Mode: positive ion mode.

spec = Spectrum(spectrum_id=1, precursor_mz=896.7681, precursor_charge="1+", mz=[896.766,881.760,881.719,880.747,880.704,879.742,603.529,602.522,601.518,599.494,597.487,596.475,595.470,341.309,317.245,262.230,262.217,261.220,259.210,243.209,173.140,163.153,161.134,159.121,147.118,145.103,135.120,123.119,121.106,121.100,109.102,107.086], i=[0.34,0.03,0.07,0.11,0.03,0.14,0.14,0.45,1.00,0.07,0.07,0.22,0.56,0.02,0.06,0.04,0.03,0.17,0.03,0.03,0.03,0.02,0.03,0.04,0.04,0.03,0.06,0.02,0.03,0.03,0.04,0.03], label=["C57H102NO6+ (precursor)","","","C56H98NO6+ (CH4 lost)","","C57H99O6+ (NH3 lost)","C39H71O4+","","C39H69O4+","","C39H65O4+","","C39H63O4+","","C21H33O2+","","","C18H29O+","","","","","","","","","","","","","",""])
Call: triacylglycerol; TG 54:6; C57H98O6; [M+NH4]+. Only the total of carbons and double bonds is known. Eluted at 8.3 min. Collision energy 20.

spec = Spectrum(spectrum_id=2, precursor_mz=896.7669, precursor_charge="1+", mz=[896.764,881.765,880.753,879.755,861.713,604.534,603.528,603.391,602.518,601.518,601.440,599.504,597.480,596.474,595.470,522.433,341.304,317.248,267.273,262.224,261.224,231.205,173.136,161.132,159.115,150.121,149.131,147.118,145.104,135.119,133.105,123.122,121.103,109.101,107.088], i=[0.37,0.02,0.08,0.15,0.02,0.03,0.12,0.03,0.46,1.00,0.03,0.03,0.05,0.23,0.54,0.02,0.05,0.07,0.03,0.02,0.21,0.02,0.02,0.03,0.03,0.04,0.04,0.03,0.02,0.05,0.03,0.02,0.05,0.04,0.03], label=["C57H102NO6+ (precursor)","","","","","","","","C38H68NO4+","C39H69O4+","","","","","C39H63O4+","","C21H41O3+","C21H33O2+","","","C18H29O+","","","","","","","","","","","","C9H13+","",""])
Call: Ion formula C57H102NO6+; adduct and structure open. Likely class: Glycerolipids. Estimated probability 0.99. Eluted at 8.4 min. Collision energy 20.

spec = Spectrum(spectrum_id=3, precursor_mz=922.7820, precursor_charge="1+", mz=[922.779,908.779,906.743,905.756,905.706,887.727,675.905,650.166,630.559,629.546,628.537,627.523,626.518,625.519,614.496,598.485,597.525,597.481,596.490,596.405,595.493,595.459,554.514,367.308,261.224,243.210,200.150,187.150,173.133,149.136,147.110,137.131,135.116,131.086,121.103,111.122], i=[0.48,0.04,0.12,0.20,0.04,0.05,0.04,0.09,0.04,0.10,0.45,1.00,0.11,0.20,0.07,0.07,0.10,0.11,0.05,0.08,0.18,0.18,0.08,0.04,0.12,0.19,0.21,0.06,0.05,0.09,0.16,0.05,0.05,0.04,0.04,0.04], label=["C59H104NO6+ (precursor)","C58H102NO6+ (CH2 lost)","","C59H101O6+ (NH3 lost)","","","","","C44H72NO+","C41H73O4+","","","C40H68NO4+","C41H69O4+","","C38H64NO4+","C40H69O3+","","C35H66NO6+","","C36H67O6+","","C34H68NO4+","","C18H29O+","C18H27+","","C14H19+","C13H17+","","","C10H17+","C10H15+","","",""])
Call: Ion formula C59H104NO6+; adduct and structure open. Likely class: Glycerolipids. Estimated probability 0.94. Eluted at 8.4 min. Collision energy 20.

spec = Spectrum(spectrum_id=4, precursor_mz=896.7669, precursor_charge="1+", mz=[896.766,881.743,880.751,879.744,603.527,602.521,601.516,599.504,597.472,596.478,595.471,341.319,341.292,335.258,333.245,317.250,267.272,261.222,259.211,243.209,187.147,175.146,173.133,163.150,161.131,159.122,149.133,135.119,133.105,121.113,121.101,119.089,109.105,109.097,107.087], i=[0.33,0.03,0.07,0.17,0.13,0.44,1.00,0.04,0.03,0.26,0.57,0.02,0.03,0.02,0.03,0.06,0.02,0.14,0.03,0.06,0.03,0.03,0.04,0.03,0.03,0.03,0.05,0.05,0.03,0.03,0.04,0.02,0.02,0.05,0.04], label=["C57H102NO6+ (precursor)","","","C57H99O6+ (NH3 lost)","","","C39H69O4+","","","","C39H63O4+","","","","","C21H33O2+","","C18H29O+","","C18H27+","","","C13H17+","","","","C11H17+","","","","C9H13+","","","",""])
Call: [M+NH4]+ of TG 54:6, C57H98O6 (rule-based lipid annotation). Eluted at 8.4 min. Collision energy 20.

spec = Spectrum(spectrum_id=5, precursor_mz=922.7820, precursor_charge="1+", mz=[922.779,906.756,905.763,664.624,629.534,628.557,628.529,627.535,627.492,626.653,626.517,625.727,625.524,625.499,600.577,599.513,598.509,598.479,597.485,596.479,595.507,595.469,566.456,347.262,335.261,333.226,290.213,262.216,261.234,261.219,243.210,215.189,191.190,151.153,133.103,107.087], i=[0.50,0.19,0.20,0.16,0.08,0.18,0.24,1.00,0.15,0.04,0.06,0.05,0.15,0.20,0.05,0.06,0.06,0.10,0.11,0.09,0.04,0.32,0.04,0.11,0.04,0.11,0.14,0.06,0.07,0.06,0.04,0.05,0.04,0.09,0.07,0.04], label=["C59H104NO6+ (precursor)","C58H100NO6+ (CH4 lost)","C59H101O6+ (NH3 lost)","C42H82NO4+","","","C40H70NO4+","C41H71O4+","C40H67O5+","","C40H68NO4+","","C41H69O4+","","C40H74NO2+","","C35H68NO6+","C38H64NO4+","C39H65O4+","","C40H67O3+","C39H63O4+","C37H60NO3+","","","C17H33O6+","C18H28NO2+","C17H28NO+","","","C18H27+","","","","",""])
Call: Ion formula C59H104NO6+; adduct and structure open. Likely class: Glycerolipids. Estimated probability 0.98. Eluted at 8.4 min. Collision energy 20.

spec = Spectrum(spectrum_id=6, precursor_mz=896.7673, precursor_charge="1+", mz=[896.764,881.755,881.707,880.734,879.740,879.670,809.626,604.530,603.528,602.520,601.517,597.480,596.476,595.470,572.663,341.305,335.258,317.244,299.237,262.224,261.223,261.212,259.205,243.212,187.149,173.134,161.132,159.120,149.131,147.119,135.120,133.101,123.118,121.102,109.101,107.086], i=[0.40,0.02,0.02,0.12,0.13,0.02,0.02,0.03,0.13,0.43,1.00,0.03,0.31,0.54,0.04,0.07,0.04,0.04,0.02,0.04,0.17,0.05,0.03,0.05,0.03,0.02,0.03,0.02,0.02,0.06,0.05,0.03,0.03,0.08,0.04,0.03], label=["C57H102NO6+ (precursor)","","","C56H98NO6+ (CH4 lost)","C57H99O6+ (NH3 lost)","","","","","","C39H69O4+","","","C39H63O4+","","C21H41O3+","","","","","C18H29O+","","","C18H27+","","","","","","","","","","C9H13+","",""])
Call: Ion formula C57H102NO6+; adduct and structure open. Likely class: Glycerolipids. Estimated probability 0.99. Eluted at 8.4 min. Collision energy 20.

spec = Spectrum(spectrum_id=7, precursor_mz=922.7831, precursor_charge="1+", mz=[907.762,906.753,905.761,905.730,888.745,887.765,642.544,629.548,628.544,627.534,626.542,625.534,625.490,598.522,598.490,598.421,597.488,596.466,595.462,367.323,335.269,331.263,261.225,259.215,243.218,186.134,162.113,159.119,149.139,135.141,135.118,121.101,110.105,109.105,109.098,109.065], i=[0.03,0.15,0.07,0.19,0.07,0.04,0.06,0.22,0.43,1.00,0.06,0.05,0.06,0.03,0.05,0.07,0.18,0.14,0.59,0.04,0.03,0.03,0.22,0.04,0.04,0.03,0.06,0.04,0.04,0.04,0.04,0.03,0.03,0.04,0.04,0.03], label=["","C58H100NO6+ (CH4 lost)","C59H101O6+ (NH3 lost)","","C58H98NO5+ (CH6O lost)","","C41H72NO4+","C41H73O4+","","C41H71O4+","","C38H73O6+","","","","","C39H65O4+","","","C23H43O3+","","","","","","","C7H16NO3+","","","","C10H15+","","","","",""])
Call: Ion formula C59H104NO6+; adduct and structure open. Likely class: Glycerolipids. Estimated probability 1.00. Eluted at 8.4 min. Collision energy 20.

spec = Spectrum(spectrum_id=8, precursor_mz=896.7673, precursor_charge="1+", mz=[896.765,880.788,880.743,880.502,879.743,618.683,604.692,604.541,603.526,602.517,601.516,600.524,599.498,597.486,596.477,596.455,595.470,341.317,335.259,317.252,317.237,262.226,261.223,259.204,173.136,159.117,149.140,149.131,147.120,145.101,135.117,121.103,109.099,107.088], i=[0.37,0.03,0.05,0.02,0.11,0.04,0.02,0.02,0.14,0.38,1.00,0.04,0.03,0.05,0.14,0.06,0.47,0.03,0.04,0.02,0.02,0.04,0.17,0.02,0.03,0.03,0.02,0.06,0.03,0.02,0.04,0.06,0.05,0.02], label=["C57H102NO6+ (precursor)","","C56H98NO6+ (CH4 lost)","","C57H99O6+ (NH3 lost)","","","","","","C39H69O4+","","","C39H65O4+","","","C39H63O4+","","","","","","C18H29O+","","","","","C11H17+","","","C10H15+","C9H13+","",""])
Call: Ion formula C57H102NO6+; adduct and structure open. Likely class: Glycerolipids. Estimated probability 0.99. Eluted at 8.4 min. Collision energy 20.

spec = Spectrum(spectrum_id=9, precursor_mz=922.7831, precursor_charge="1+", mz=[922.783,906.770,905.762,905.717,887.754,630.536,629.551,628.560,628.533,627.587,627.533,627.451,626.531,625.514,623.466,597.500,597.470,596.484,596.462,595.488,595.464,571.456,335.262,331.255,293.283,291.231,261.224,259.205,257.199,232.755,149.134,145.103,142.069,133.102,121.105,109.102], i=[0.67,0.43,0.22,0.04,0.04,0.05,0.07,0.31,0.23,0.12,1.00,0.07,0.13,0.14,0.05,0.09,0.13,0.19,0.09,0.15,0.47,0.14,0.05,0.06,0.07,0.17,0.08,0.07,0.04,0.04,0.06,0.08,0.04,0.06,0.07,0.13], label=["C59H104NO6+ (precursor)","","C59H101O6+ (NH3 lost)","","C59H99O5+ (H2O + NH3 lost)","","C41H73O4+","","C40H70NO4+","","C41H71O4+","","C37H72NO6+","C41H69O4+","C40H63O5+","","","C35H66NO6+","C38H62NO4+","C36H67O6+","","","","","C20H37O+","C19H31O2+","","C18H27O+","","","C11H17+","C11H13+","","C10H13+","","C8H13+"])
Call: Ion formula C59H104NO6+; adduct and structure open. Likely class: Glycerolipids. Estimated probability 0.97. Eluted at 8.4 min. Collision energy 20.

spec = Spectrum(spectrum_id=10, precursor_mz=820.7317, precursor_charge="1+", mz=[820.726,646.687,605.552,577.527,575.519,564.512,563.488,551.512,551.489,550.491,550.114,549.485,548.497,548.472,547.473,535.473,523.448,522.460,521.463,521.444,339.287,313.300,313.271,311.264,311.254,285.251,277.331,265.255,239.248,238.236,164.966,157.095,135.120,123.118,121.099,109.087], i=[0.09,0.05,0.04,0.11,0.19,0.03,0.03,0.04,0.03,0.50,0.04,1.00,0.04,0.19,0.17,0.09,0.07,0.11,0.06,0.08,0.04,0.05,0.03,0.05,0.11,0.04,0.03,0.03,0.04,0.04,0.03,0.03,0.03,0.03,0.11,0.04], label=["","C44H88NO+ (C7H10O5 lost)","C39H73O4+","","C34H71O6+","","","","","","","C35H65O4+","","C34H62NO4+","C35H63O4+","C34H63O4+","","","","","C21H39O3+","","","","","","","","","","","","","","",""])
Call: [M+NH4]+ of TG 48:2, C51H94O6 (rule-based lipid annotation). Eluted at 8.4 min. Collision energy 20.

spec = Spectrum(spectrum_id=11, precursor_mz=896.7670, precursor_charge="1+", mz=[896.769,880.739,879.731,879.684,603.543,603.520,602.523,602.474,601.650,601.517,597.468,596.476,595.472,521.430,341.318,341.300,317.246,267.270,262.222,261.220,259.207,243.213,173.136,161.130,159.120,151.143,149.135,149.128,147.113,135.118,135.113,133.101,121.105,119.086,109.102,107.086], i=[0.37,0.05,0.19,0.07,0.02,0.08,0.42,0.08,0.02,1.00,0.03,0.26,0.56,0.04,0.02,0.06,0.07,0.02,0.02,0.21,0.03,0.03,0.03,0.04,0.03,0.02,0.03,0.02,0.03,0.05,0.02,0.03,0.05,0.02,0.04,0.06], label=["C57H102NO6+ (precursor)","C56H98NO6+ (CH4 lost)","","","","","","C37H64NO5+","","C39H69O4+","","","C39H63O4+","","","","C21H33O2+","","","C18H29O+","","","","","","","","","","C10H15+","","","","","C8H13+","C8H11+"])
Call: Level 3: TG 54:6 | C57H98O6 | [M+NH4]+. Only the total of carbons and double bonds is known. Eluted at 8.4 min. Collision energy 20.

spec = Spectrum(spectrum_id=12, precursor_mz=922.7799, precursor_charge="1+", mz=[922.768,906.784,906.742,905.751,630.564,629.557,629.529,628.534,627.534,626.538,625.502,598.832,597.496,596.494,596.465,595.487,595.456,592.668,383.305,265.869,262.222,261.238,261.220,221.095,187.149,175.148,163.144,157.157,149.129,147.116,145.092,135.121,121.103,119.090,111.117,109.103], i=[0.15,0.05,0.06,0.42,0.05,0.11,0.04,0.47,1.00,0.04,0.13,0.04,0.08,0.07,0.10,0.22,0.21,0.04,0.05,0.12,0.03,0.08,0.18,0.06,0.07,0.05,0.05,0.03,0.06,0.04,0.05,0.06,0.10,0.06,0.06,0.04], label=["","","","C59H101O6+ (NH3 lost)","","","","C40H70NO4+","C41H71O4+","C37H72NO6+","","","","C35H66NO6+","C38H62NO4+","","","","","","","","C18H29O+","C16H13O+","C14H19+","C13H19+","","","","C11H15+","","","","","C8H15+",""])
Call: Ion formula C59H104NO6+; adduct and structure open. Likely class: Glycerolipids. Estimated probability 0.95. Eluted at 8.4 min. Collision energy 20.

spec = Spectrum(spectrum_id=13, precursor_mz=846.7517, precursor_charge="1+", mz=[830.745,829.736,813.797,812.737,589.518,577.483,576.506,575.500,574.530,574.497,573.487,573.454,561.481,553.507,552.505,551.509,550.542,550.494,549.499,548.467,465.399,311.273,263.239,262.217,261.227,261.208,239.241,239.228,237.225,211.205,148.110,146.116,137.139,136.127,121.099,109.103], i=[0.04,0.09,0.09,0.10,0.04,0.05,0.21,0.56,0.04,0.48,1.00,0.13,0.18,0.16,0.10,0.20,0.11,0.35,0.51,0.05,0.04,0.04,0.04,0.04,0.10,0.04,0.09,0.05,0.04,0.05,0.11,0.12,0.08,0.04,0.05,0.07], label=["","C53H97O6+ (NH3 lost)","","","","C36H65O5+","","C37H67O4+","","","C37H65O4+","","","","","","","","","C34H62NO4+","","C23H35+","","","","C14H29O4+","","","","C14H27O+","","","","","",""])
Call: Ion formula C53H100NO6+; adduct and structure open. Likely class: Glycerolipids. Estimated probability 0.98. Eluted at 8.4 min. Collision energy 20.

spec = Spectrum(spectrum_id=14, precursor_mz=896.7670, precursor_charge="1+", mz=[896.765,881.755,880.759,879.907,879.744,862.725,861.693,603.530,603.503,602.521,602.322,601.517,601.413,600.489,599.496,597.493,596.473,595.472,527.461,341.307,335.267,267.274,261.224,259.216,259.199,243.211,191.187,183.104,159.118,147.119,135.117,133.101,123.120,121.103,119.085,109.102], i=[0.41,0.02,0.10,0.04,0.11,0.04,0.03,0.08,0.03,0.37,0.02,1.00,0.03,0.03,0.08,0.03,0.22,0.58,0.04,0.03,0.03,0.02,0.16,0.03,0.04,0.07,0.03,0.06,0.02,0.04,0.07,0.03,0.03,0.04,0.04,0.05], label=["C57H102NO6+ (precursor)","","","","C57H99O6+ (NH3 lost)","","","C39H71O4+","","","","C39H69O4+","","","","","","C39H63O4+","","","","","C18H29O+","","","C18H27+","","","","","C10H15+","","","","","C8H13+"])
Call: Ion formula C57H102NO6+; adduct and structure open. Likely class: Glycerolipids. Estimated probability 0.99. Eluted at 8.4 min. Collision energy 20.

spec = Spectrum(spectrum_id=15, precursor_mz=846.7517, precursor_charge="1+", mz=[846.759,831.734,829.715,635.568,597.981,577.508,576.499,576.028,575.504,575.466,574.494,574.464,573.489,564.709,563.581,553.496,552.482,551.500,550.499,549.495,547.478,462.087,335.263,313.276,313.260,262.240,261.229,261.217,244.209,239.241,237.223,218.180,165.165,123.112,121.100,109.101], i=[0.27,0.03,0.13,0.03,0.05,0.05,0.15,0.04,0.39,0.09,0.33,0.08,1.00,0.03,0.07,0.04,0.12,0.30,0.11,0.32,0.09,0.09,0.07,0.10,0.04,0.08,0.06,0.04,0.03,0.04,0.03,0.03,0.03,0.04,0.07,0.06], label=["C53H100NO6+ (precursor)","","","","","","C36H66NO4+","","C37H67O4+","C36H63O5+","","","C37H65O4+","","C38H75O2+","","","C35H67O4+","","","","","","","","C14H32NO3+","","","","","","","","","C9H13+","C8H13+"])
Call: triacylglycerol; TG 50:3; C53H96O6; [M+NH4]+. Eluted at 8.4 min. Collision energy 20.

spec = Spectrum(spectrum_id=16, precursor_mz=896.7662, precursor_charge="1+", mz=[896.765,881.735,880.742,879.773,879.729,605.844,603.555,603.523,602.525,601.517,599.498,597.488,596.476,596.420,595.468,595.440,326.207,317.250,262.227,261.219,259.207,243.222,243.206,173.131,163.154,161.129,150.134,149.133,135.118,133.104,121.106,119.085,109.101,107.085], i=[0.33,0.02,0.06,0.02,0.14,0.03,0.03,0.06,0.44,1.00,0.03,0.02,0.24,0.04,0.56,0.13,0.02,0.03,0.05,0.17,0.05,0.04,0.05,0.03,0.02,0.04,0.06,0.03,0.04,0.09,0.04,0.04,0.06,0.03], label=["C57H102NO6+ (precursor)","","C56H98NO6+ (CH4 lost)","","","","","","","C39H69O4+","","","","","C39H63O4+","","","","","C18H29O+","C18H27O+","","","","","","","","","","","C9H11+","C8H13+",""])
Call: Level 3: TG 54:6 | C57H98O6 | [M+NH4]+. Eluted at 8.4 min. Collision energy 20.

spec = Spectrum(spectrum_id=17, precursor_mz=846.7520, precursor_charge="1+", mz=[846.743,830.733,811.730,577.516,576.496,575.500,574.499,574.473,573.484,553.535,552.511,551.496,550.497,549.488,547.476,261.221,244.202,243.214,239.228,138.131,137.129,135.119], i=[0.16,0.03,0.02,0.02,0.04,0.29,0.24,0.15,1.00,0.02,0.16,0.35,0.02,0.14,0.02,0.14,0.04,0.04,0.03,0.02,0.02,0.05], label=["","","","","C36H66NO4+","C37H67O4+","C33H68NO6+","","C37H65O4+","","","","","C35H65O4+","","C18H29O+","","","","","",""])
Call: Ion formula C53H100NO6+; adduct and structure open. Likely class: Glycerolipids. Estimated probability 1.00. Eluted at 8.4 min. Collision energy 20.

spec = Spectrum(spectrum_id=18, precursor_mz=922.7824, precursor_charge="1+", mz=[922.789,907.775,905.774,693.595,630.547,629.541,628.542,628.489,627.529,625.531,597.550,597.494,597.469,596.476,595.510,595.479,595.457,579.591,472.925,367.320,331.247,317.240,315.264,293.292,262.214,261.222,261.207,233.226,222.083,199.145,175.142,135.118,133.107,121.106,121.099,109.101], i=[0.40,0.12,0.13,0.20,0.13,0.22,1.00,0.09,1.00,0.15,0.04,0.05,0.05,0.24,0.07,0.19,0.47,0.05,0.04,0.10,0.04,0.08,0.05,0.05,0.05,0.14,0.05,0.05,0.05,0.05,0.05,0.09,0.05,0.05,0.07,0.04], label=["C59H104NO6+ (precursor)","","","","","","","C39H66NO5+","C41H71O4+","","C37H73O5+","","","","C40H67O3+","","","C42H75+","","C23H43O3+","C18H35O5+","","","","","C18H29O+","C14H29O4+","C17H29+","","","","C10H15+","","","","C8H13+"])
Call: Ion formula C59H104NO6+; adduct and structure open. Likely class: Glycerolipids. Estimated probability 0.97. Eluted at 8.4 min. Collision energy 20.

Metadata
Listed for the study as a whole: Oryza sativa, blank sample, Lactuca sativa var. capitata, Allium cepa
MS platform: Waters Xevo G2 Q-Tof
Run details: organism: Cucurbita pepo var. melopepo; tissue: fruit storage parenchyma(fruit flesh)
Title: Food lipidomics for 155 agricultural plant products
